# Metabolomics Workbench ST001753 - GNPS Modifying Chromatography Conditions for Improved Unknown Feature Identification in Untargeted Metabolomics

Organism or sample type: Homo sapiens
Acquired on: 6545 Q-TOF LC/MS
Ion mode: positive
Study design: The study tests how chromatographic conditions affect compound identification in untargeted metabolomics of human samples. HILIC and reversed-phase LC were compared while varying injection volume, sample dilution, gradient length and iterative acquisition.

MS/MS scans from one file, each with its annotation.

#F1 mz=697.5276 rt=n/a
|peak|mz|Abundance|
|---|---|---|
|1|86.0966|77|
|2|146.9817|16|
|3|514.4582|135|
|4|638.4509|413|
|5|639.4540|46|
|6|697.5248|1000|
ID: [M+Na]+ of SM 32:1;O2, C37H75N2O6P. (p = 0.92).
Fragment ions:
  86.0966 = C5H12N+
  514.4582 = C32H61NNaO2+
  638.4509 = C34H66NNaO6P+ (loss of C3H9N)
  697.5248 = precursor

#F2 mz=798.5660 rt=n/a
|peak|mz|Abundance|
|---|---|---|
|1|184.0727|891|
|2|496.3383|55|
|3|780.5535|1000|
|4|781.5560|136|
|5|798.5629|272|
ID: [M+H]+ of PC 36:4;O, C44H80NO9P. (p = 0.93).
Fragment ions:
  184.0727 = C5H15NO4P+
  496.3383 = C24H51NO7P+
  780.5535 = C44H79NO8P+ (loss of H2O)
  798.5629 = precursor

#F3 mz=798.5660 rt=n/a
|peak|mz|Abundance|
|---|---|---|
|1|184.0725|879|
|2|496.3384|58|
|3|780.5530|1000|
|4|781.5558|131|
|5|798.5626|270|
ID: [M+H]+ of PC 36:4;O, C44H80NO9P. (p = 0.92).
Fragment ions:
  184.0725 = C5H15NO4P+
  496.3384 = C24H51NO7P+
  780.5530 = C44H79NO8P+ (loss of H2O)
  798.5626 = precursor

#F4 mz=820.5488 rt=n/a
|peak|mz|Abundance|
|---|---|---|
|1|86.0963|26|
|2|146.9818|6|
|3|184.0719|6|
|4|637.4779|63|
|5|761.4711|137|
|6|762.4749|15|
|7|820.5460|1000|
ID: Ion C44H80NNaO9P+, likely [M+Na]+ of C44H80NO9P; structure open. Class: Glycerophospholipids. (p = 0.94).
Fragment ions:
  86.0963 = C5H12N+
  146.9818 = C2H5NaO4P+
  184.0719 = C10H11NNaO+
  761.4711 = C41H71NaO9P+ (loss of C3H9N)
  820.5460 = precursor

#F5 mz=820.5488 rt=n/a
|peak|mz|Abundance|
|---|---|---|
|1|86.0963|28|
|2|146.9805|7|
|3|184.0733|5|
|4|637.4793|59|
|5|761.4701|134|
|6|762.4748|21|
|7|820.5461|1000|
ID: Ion C44H80NNaO9P+, likely [M+Na]+ of C44H80NO9P; structure open. Class: Glycerophospholipids. (p = 0.94).
Fragment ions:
  86.0963 = C5H12N+
  146.9805 = C2H5NaO4P+
  761.4701 = C41H71NaO9P+ (loss of C3H9N)
  820.5461 = precursor

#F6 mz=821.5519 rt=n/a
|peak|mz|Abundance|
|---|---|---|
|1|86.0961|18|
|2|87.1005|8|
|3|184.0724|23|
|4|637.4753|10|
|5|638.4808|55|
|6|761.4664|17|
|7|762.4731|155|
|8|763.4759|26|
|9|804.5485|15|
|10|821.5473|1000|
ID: Unassigned.

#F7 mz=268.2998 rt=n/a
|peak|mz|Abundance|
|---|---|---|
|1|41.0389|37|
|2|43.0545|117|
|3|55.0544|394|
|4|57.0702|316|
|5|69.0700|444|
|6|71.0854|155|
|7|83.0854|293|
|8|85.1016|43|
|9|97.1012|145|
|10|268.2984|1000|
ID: The ion is C18H38N+. Class: Harmala alkaloids. (p = 1.00).
Fragment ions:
  41.0389 = C3H5+
  43.0545 = C3H7+
  55.0544 = C4H7+
  57.0702 = C4H9+
  69.0700 = C5H9+
  71.0854 = C5H11+
  83.0854 = C6H11+
  85.1016 = C6H13+
  97.1012 = C7H13+
  268.2984 = precursor

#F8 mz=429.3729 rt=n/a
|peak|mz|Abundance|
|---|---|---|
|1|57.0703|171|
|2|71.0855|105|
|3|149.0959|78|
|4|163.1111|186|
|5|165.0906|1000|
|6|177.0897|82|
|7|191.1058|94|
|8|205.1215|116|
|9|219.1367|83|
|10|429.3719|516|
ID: The ion is C29H49O2+. Class: Prenol lipids. (p = 0.99).
Fragment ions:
  57.0703 = C4H9+
  71.0855 = C5H11+
  149.0959 = C10H13O+
  163.1111 = C11H15O+
  165.0906 = C10H13O2+
  177.0897 = C11H13O2+
  191.1058 = C12H15O2+
  205.1215 = C13H17O2+
  219.1367 = C14H19O2+
  429.3719 = precursor

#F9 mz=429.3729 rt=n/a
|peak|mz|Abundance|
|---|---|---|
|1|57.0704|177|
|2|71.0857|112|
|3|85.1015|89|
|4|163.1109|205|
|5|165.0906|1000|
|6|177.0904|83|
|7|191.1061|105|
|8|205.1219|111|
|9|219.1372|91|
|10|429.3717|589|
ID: The ion is C29H49O2+. (p = 0.99).
Fragment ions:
  57.0704 = C4H9+
  71.0857 = C5H11+
  85.1015 = C6H13+
  163.1109 = C11H15O+
  165.0906 = C10H13O2+
  177.0904 = C11H13O2+
  191.1061 = C12H15O2+
  205.1219 = C13H17O2+
  219.1372 = C14H19O2+
  429.3717 = precursor

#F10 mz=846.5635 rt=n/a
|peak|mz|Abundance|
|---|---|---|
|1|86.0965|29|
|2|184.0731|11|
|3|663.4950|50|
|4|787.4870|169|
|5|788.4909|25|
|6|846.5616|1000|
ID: [M+Na]+ of PC 38:5;O, C46H82NO9P. (p = 0.96).
Fragment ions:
  86.0965 = C5H12N+
  787.4870 = C43H73NaO9P+ (loss of C3H9N)
  846.5616 = precursor

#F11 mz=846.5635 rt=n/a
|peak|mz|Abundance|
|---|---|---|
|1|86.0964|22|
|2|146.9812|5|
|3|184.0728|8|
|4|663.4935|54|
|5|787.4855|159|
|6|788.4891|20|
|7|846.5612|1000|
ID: [M+Na]+ of PC 38:5;O, C46H82NO9P. (p = 0.96).
Fragment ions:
  86.0964 = C5H12N+
  787.4855 = C43H73NaO9P+ (loss of C3H9N)
  846.5612 = precursor

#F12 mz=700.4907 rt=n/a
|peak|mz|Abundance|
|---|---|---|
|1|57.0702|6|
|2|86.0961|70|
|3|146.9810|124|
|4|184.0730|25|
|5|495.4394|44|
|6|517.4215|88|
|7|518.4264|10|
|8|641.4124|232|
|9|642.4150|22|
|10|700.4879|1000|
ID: Lipid PC 28:0 (C36H72NO8P, [M+Na]+), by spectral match. Compound class: phosphatidylcholine.
Fragment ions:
  86.0961 = C5H12N+
  146.9810 = C2H5NaO4P+
  517.4215 = C31H58NaO4+
  641.4124 = C33H63NaO8P+ (loss of C3H9N)
  700.4879 = precursor

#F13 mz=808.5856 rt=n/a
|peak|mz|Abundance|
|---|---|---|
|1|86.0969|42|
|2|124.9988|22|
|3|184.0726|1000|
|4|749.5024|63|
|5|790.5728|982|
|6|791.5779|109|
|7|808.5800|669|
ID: Fragments are those of a phosphatidylcholine. Mass fits PC 38:5, C46H82NO8P, as [M+H]+.
Fragment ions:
  86.0969 = C5H12N+
  184.0726 = C5H15NO4P+
  790.5728 = C46H81NO7P+ (loss of H2O)
  808.5800 = precursor

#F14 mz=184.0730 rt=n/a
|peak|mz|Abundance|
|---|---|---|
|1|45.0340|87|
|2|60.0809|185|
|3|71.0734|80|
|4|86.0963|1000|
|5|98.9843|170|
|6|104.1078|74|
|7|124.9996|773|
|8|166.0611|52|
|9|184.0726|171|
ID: The ion is C5H15NO4P+. (p = 1.00).
Fragment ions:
  45.0340 = C2H5O+
  60.0809 = C3H10N+
  86.0963 = C5H12N+ (loss of H3PO4)
  98.9843 = H4O4P+ (loss of C5H11N)
  124.9996 = C2H6O4P+ (loss of C3H9N)
  184.0726 = precursor

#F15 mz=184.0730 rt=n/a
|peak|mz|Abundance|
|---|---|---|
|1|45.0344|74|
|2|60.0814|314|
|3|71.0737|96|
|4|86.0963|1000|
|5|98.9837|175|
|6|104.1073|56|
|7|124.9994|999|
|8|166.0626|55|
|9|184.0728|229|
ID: The ion is C5H15NO4P+. (p = 1.00).
Fragment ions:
  60.0814 = C3H10N+
  86.0963 = C5H12N+ (loss of H3PO4)
  98.9837 = H4O4P+ (loss of C5H11N)
  104.1073 = C5H14NO+ (loss of HPO3)
  124.9994 = C2H6O4P+ (loss of C3H9N)
  166.0626 = C5H13NO3P+ (loss of H2O)
  184.0728 = precursor

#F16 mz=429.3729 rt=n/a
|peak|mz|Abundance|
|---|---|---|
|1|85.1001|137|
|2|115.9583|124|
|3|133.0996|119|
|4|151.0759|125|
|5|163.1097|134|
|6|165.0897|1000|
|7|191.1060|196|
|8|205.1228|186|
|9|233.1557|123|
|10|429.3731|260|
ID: The ion is C29H49O2+. (p = 0.99).
Fragment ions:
  85.1001 = C6H13+
  151.0759 = C9H11O2+
  165.0897 = C10H13O2+
  191.1060 = C12H15O2+
  429.3731 = precursor

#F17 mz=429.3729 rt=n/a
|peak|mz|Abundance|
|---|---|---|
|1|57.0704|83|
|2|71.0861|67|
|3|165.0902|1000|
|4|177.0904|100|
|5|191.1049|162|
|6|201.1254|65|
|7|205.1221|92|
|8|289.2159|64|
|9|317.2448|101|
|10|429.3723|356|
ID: The ion is C29H49O2+. (p = 0.98).
Fragment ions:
  57.0704 = C4H9+
  71.0861 = C5H11+
  165.0902 = C10H13O2+
  177.0904 = C11H13O2+
  205.1221 = C13H17O2+
  289.2159 = C19H29O2+
  429.3723 = precursor

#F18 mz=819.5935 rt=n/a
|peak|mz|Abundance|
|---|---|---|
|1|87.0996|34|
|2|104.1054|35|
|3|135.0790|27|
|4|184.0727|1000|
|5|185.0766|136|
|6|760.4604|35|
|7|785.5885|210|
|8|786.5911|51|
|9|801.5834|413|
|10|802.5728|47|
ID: Unassigned.

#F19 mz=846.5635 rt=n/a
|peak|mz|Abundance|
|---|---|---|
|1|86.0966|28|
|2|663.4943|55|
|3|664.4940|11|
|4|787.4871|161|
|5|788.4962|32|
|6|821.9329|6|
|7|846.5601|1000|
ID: [M+Na]+ of PC 38:5;O, C46H82NO9P. (p = 0.96).
Fragment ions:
  86.0966 = C5H12N+
  787.4871 = C43H73NaO9P+ (loss of C3H9N)
  788.4962 = C43H74NaO9P+•
  846.5601 = precursor

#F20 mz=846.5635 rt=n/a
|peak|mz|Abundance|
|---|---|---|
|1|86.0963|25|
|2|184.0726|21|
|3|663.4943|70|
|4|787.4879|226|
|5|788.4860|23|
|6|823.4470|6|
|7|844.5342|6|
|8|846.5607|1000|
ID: [M+Na]+ of PC 38:5;O, C46H82NO9P. (p = 0.96).
Fragment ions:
  86.0963 = C5H12N+
  787.4879 = C43H73NaO9P+ (loss of C3H9N)
  846.5607 = precursor
